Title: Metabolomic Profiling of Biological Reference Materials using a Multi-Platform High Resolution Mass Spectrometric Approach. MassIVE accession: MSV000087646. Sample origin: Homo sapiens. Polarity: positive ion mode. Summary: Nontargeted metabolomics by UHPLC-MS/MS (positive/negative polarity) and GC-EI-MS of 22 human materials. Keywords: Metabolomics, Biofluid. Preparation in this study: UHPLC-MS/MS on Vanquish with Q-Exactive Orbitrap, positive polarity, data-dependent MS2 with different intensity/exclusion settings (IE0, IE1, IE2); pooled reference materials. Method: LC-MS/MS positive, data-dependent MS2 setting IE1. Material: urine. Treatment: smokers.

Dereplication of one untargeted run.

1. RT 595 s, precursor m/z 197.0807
197.081, 100% "C10H13O4+ (precursor)"; 151.075, 32% "C9H11O2+ (CH2O2 lost)"; 179.070, 26% "C10H11O3+ (H2O lost)"; 137.060, 20% "C8H9O2+ (C2H4O2 lost)"; 169.086, 19% "C9H13O3+ (CO lost)"; 179.106, 18%; 154.063, 10% "C8H10O3+•"; 151.112, 8%; 182.057, 8% "C9H10O4+•"; 123.081, 7% "C8H11O+ (C2H2O3 lost)"; 95.049, 7% "C6H7O+ (C4H6O3 lost)"; 133.101, 7%; 137.079, 6%; 161.096, 6%; 81.070, 5% "C6H9+ (C4H4O4 lost)"; 123.044, 4% "C7H7O2+ (C3H6O2 lost)"; 134.096, 4%; 105.070, 4% "C8H9+ (C2H4O4 lost)"; 95.086, 4% "C7H11+ (C3H2O4 lost)"; 125.060, 4% "C7H9O2+ (C3H4O2 lost)"; 137.096, 4%; 109.101, 4% "C8H13+ (C2O4 lost)"; 109.064, 4% "C7H9O+ (C3H4O3 lost)"; 93.070, 3% "C7H9+ (C3H4O4 lost)"; 107.085, 3% "C8H11+ (C2H2O4 lost)"; 72.081, 3%; 155.106, 3%; 71.049, 3% "C4H7O+ (C6H6O3 lost)"
The ion is C10H13O4+. (p = 1.00)

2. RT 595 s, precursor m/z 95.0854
95.085, 100% "C7H11+ (precursor)"; 67.054, 70% "C5H7+ (C2H4 lost)"; 55.055, 20% "C4H7+ (C3H4 lost)"; 93.070, 10%; 53.039, 6% "C4H5+ (C3H6 lost)"; 65.039, 3% "C5H5+ (C2H6 lost)"
The ion is C7H11+. (p = 1.00)

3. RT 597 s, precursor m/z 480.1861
304.154, 100% "C17H22NO4+ (C6H8O6 lost)"; 203.070, 87% "C12H11O3+"; 480.187, 11% "C23H30NO10+ (precursor)"
Precursor ion composition C23H30NO10+; no structure assigned.

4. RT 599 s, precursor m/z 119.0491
91.054, 100% "C7H7+ (CO lost)"; 119.049, 55% "C8H7O+ (precursor)"; 109.065, 20%; 65.039, 4% "C5H5+ (C3H2O lost)"
The ion is C8H7O+. (p = 1.00)

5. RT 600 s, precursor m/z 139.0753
139.075, 100% "C8H11O2+ (precursor)"; 93.070, 38% "C7H9+ (CH2O2 lost)"; 111.080, 24% "C7H11O+ (CO lost)"; 56.965, 21%; 97.065, 19% "C6H9O+ (C2H2O lost)"; 121.101, 19%; 95.085, 18% "C7H11+ (CO2 lost)"; 69.070, 17% "C5H9+ (C3H2O2 lost)"; 121.028, 16%; 55.018, 16% "C3H3O+ (C5H8O lost)"; 83.049, 13% "C5H7O+ (C3H4O lost)"; 121.065, 12% "C8H9O+ (H2O lost)"; 55.055, 12% "C4H7+ (C4H4O2 lost)"; 81.070, 11% "C6H9+ (C2H2O2 lost)"; 79.054, 11% "C6H7+ (C2H4O2 lost)"; 113.964, 9%; 67.054, 9% "C5H7+ (C3H4O2 lost)"; 68.997, 9% "C3HO2+ (C5H10 lost)"; 95.049, 8% "C6H7O+ (C2H4O lost)"; 91.054, 8% "C7H7+ (CH4O2 lost)"; 72.937, 8%; 111.044, 8% "C6H7O2+ (C2H4 lost)"; 122.060, 7%; 69.033, 7% "C4H5O+ (C4H6O lost)"; 83.086, 6% "C6H11+ (C2O2 lost)"; 131.974, 5%; 57.034, 5% "C3H5O+ (C5H6O lost)"; 97.028, 4% "C5H5O2+ (C3H6 lost)"
The ion is C8H11O2+. (p = 1.00)
